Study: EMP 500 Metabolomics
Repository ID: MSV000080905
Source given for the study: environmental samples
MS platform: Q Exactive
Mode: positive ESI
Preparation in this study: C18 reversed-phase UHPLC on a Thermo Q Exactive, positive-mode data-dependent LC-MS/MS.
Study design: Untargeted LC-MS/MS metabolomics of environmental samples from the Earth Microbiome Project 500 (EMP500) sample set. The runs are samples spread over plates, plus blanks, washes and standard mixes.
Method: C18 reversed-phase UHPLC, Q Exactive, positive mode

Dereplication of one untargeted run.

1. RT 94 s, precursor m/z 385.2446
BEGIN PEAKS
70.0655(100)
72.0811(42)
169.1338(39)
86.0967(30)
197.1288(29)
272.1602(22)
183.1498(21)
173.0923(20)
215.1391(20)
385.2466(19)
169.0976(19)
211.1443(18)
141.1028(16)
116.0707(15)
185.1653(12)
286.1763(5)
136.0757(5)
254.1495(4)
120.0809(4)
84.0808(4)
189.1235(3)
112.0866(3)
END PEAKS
Likely formula C18H32N4O5 ([M+H]+, ion C18H33N4O5+). Class: Polypeptides. Confidence 0.99.

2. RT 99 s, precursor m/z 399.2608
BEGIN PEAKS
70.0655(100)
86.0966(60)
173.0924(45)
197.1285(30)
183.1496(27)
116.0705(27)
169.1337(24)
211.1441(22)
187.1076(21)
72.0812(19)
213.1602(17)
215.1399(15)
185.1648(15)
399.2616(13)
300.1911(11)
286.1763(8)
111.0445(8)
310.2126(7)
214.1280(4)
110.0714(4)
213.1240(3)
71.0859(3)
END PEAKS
Likely formula C19H34N4O5 ([M+H]+, ion C19H35N4O5+). Class: Polypeptides. Confidence 0.99.

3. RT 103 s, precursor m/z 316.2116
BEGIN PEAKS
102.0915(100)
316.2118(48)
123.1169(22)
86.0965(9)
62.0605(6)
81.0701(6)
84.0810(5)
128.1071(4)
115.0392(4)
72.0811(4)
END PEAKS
Likely formula C16H29NO5 ([M+H]+, ion C16H30NO5+). Class: Fatty Acyls. Confidence 0.97.
Chance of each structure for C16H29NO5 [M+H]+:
10% COC(=O)CCC(=O)OCCN1C(C)(C)CC(O)CC1(C)C
4% CC1(C)CC(OC(=O)CCCC(=O)O)CC(C)(C)N1CCO (in silico)
4% COC(=O)CCC(=O)OC1CC(C)(C)N(CCO)C(C)(C)C1 (in silico)
82% not listed
